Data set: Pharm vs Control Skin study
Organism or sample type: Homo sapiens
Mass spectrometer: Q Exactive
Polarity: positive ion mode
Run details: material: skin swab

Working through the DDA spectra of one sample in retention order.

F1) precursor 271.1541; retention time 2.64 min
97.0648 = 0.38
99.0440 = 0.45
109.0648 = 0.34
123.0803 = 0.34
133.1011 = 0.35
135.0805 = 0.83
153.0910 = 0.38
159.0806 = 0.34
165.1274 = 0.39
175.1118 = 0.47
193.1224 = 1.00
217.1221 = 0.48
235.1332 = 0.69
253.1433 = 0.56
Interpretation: C14H23O5+; most likely C14H22O5 as [M+H]+. No structure assigned. (p = 0.86).
Annotated peaks: m/z 253.1433 C14H21O4+ (loss of H2O); m/z 235.1332 C14H19O3+ (loss of 2 H2O); m/z 217.1221 C14H17O2+ (loss of 3 H2O); m/z 193.1224 C12H17O2+ (loss of C2H6O3); m/z 175.1118 C12H15O+ (loss of C2H8O4); m/z 165.1274 C11H17O+; m/z 159.0806 C11H11O+; m/z 153.0910 C9H13O2+; m/z 135.0805 C9H11O+; m/z 133.1011 C10H13+; m/z 123.0803 C8H11O+; m/z 109.0648 C7H9O+; m/z 99.0440 C5H7O2+; m/z 97.0648 C6H9O+

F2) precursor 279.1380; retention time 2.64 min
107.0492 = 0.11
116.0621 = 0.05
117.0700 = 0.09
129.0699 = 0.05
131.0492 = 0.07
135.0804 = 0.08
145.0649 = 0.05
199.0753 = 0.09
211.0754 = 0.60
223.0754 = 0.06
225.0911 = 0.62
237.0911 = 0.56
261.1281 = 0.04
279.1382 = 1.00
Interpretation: The ion is C19H19O2+. (p = 0.99).
Annotated peaks: m/z 279.1382 precursor; m/z 261.1281 C19H17O+ (loss of H2O); m/z 237.0911 C16H13O2+ (loss of C3H6); m/z 225.0911 C15H13O2+ (loss of C4H6); m/z 223.0754 C15H11O2+ (loss of C4H8); m/z 211.0754 C14H11O2+ (loss of C5H8); m/z 199.0753 C13H11O2+ (loss of C6H8); m/z 145.0649 C10H9O+; m/z 135.0804 C9H11O+; m/z 131.0492 C9H7O+; m/z 129.0699 C10H9+; m/z 117.0700 C9H9+; m/z 107.0492 C7H7O+

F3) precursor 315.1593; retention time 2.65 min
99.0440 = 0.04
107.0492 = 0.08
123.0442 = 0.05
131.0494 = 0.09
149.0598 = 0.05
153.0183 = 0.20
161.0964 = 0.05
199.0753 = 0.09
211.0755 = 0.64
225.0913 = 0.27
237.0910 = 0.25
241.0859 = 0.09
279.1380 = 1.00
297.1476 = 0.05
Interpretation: The ion is C19H23O4+. (p = 1.00).
Annotated peaks: m/z 279.1380 C19H19O2+ (loss of 2 H2O); m/z 241.0859 C15H13O3+ (loss of C4H10O); m/z 237.0910 C16H13O2+ (loss of C3H10O2); m/z 225.0913 C15H13O2+ (loss of C4H10O2); m/z 211.0755 C14H11O2+; m/z 199.0753 C13H11O2+; m/z 161.0964 C11H13O+; m/z 153.0183 C7H5O4+; m/z 149.0598 C9H9O2+; m/z 131.0494 C9H7O+; m/z 123.0442 C7H7O2+; m/z 107.0492 C7H7O+; m/z 99.0440 C5H7O2+

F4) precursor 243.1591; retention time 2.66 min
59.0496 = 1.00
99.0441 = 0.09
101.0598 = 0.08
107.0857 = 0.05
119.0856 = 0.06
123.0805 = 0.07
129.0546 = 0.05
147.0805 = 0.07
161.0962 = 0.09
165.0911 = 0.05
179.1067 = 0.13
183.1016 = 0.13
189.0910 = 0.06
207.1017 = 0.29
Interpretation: The ion is C13H23O4+. (p = 0.96).
Annotated peaks: m/z 183.1016 C10H15O3+ (loss of C3H8O); m/z 179.1067 C11H15O2+ (loss of C2H8O2); m/z 165.0911 C10H13O2+ (loss of C3H10O2); m/z 161.0962 C11H13O+ (loss of C2H10O3); m/z 147.0805 C10H11O+ (loss of C3H12O3); m/z 129.0546 C6H9O3+; m/z 123.0805 C8H11O+; m/z 119.0856 C9H11+; m/z 107.0857 C8H11+; m/z 101.0598 C5H9O2+; m/z 99.0441 C5H7O2+; m/z 59.0496 C3H7O+

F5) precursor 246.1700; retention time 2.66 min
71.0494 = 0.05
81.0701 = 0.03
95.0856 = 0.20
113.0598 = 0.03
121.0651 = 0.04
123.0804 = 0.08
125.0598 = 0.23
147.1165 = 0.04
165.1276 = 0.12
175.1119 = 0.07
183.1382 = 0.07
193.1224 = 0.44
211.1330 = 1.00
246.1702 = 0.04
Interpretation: C12H24NO4+; most likely C12H20O4 as [M+NH4]+. No structure assigned. (p = 0.99).
Annotated peaks: m/z 246.1702 precursor; m/z 211.1330 C12H19O3+ (loss of H2O + NH3); m/z 193.1224 C12H17O2+ (loss of 2 H2O + NH3); m/z 183.1382 C11H19O2+ (loss of CH5NO2); m/z 175.1119 C12H15O+ (loss of H9NO3); m/z 165.1276 C11H17O+ (loss of CH7NO3); m/z 147.1165 C11H15+ (loss of CH9NO4); m/z 125.0598 C7H9O2+; m/z 123.0804 C8H11O+; m/z 121.0651 C8H9O+; m/z 95.0856 C7H11+; m/z 71.0494 C4H7O+
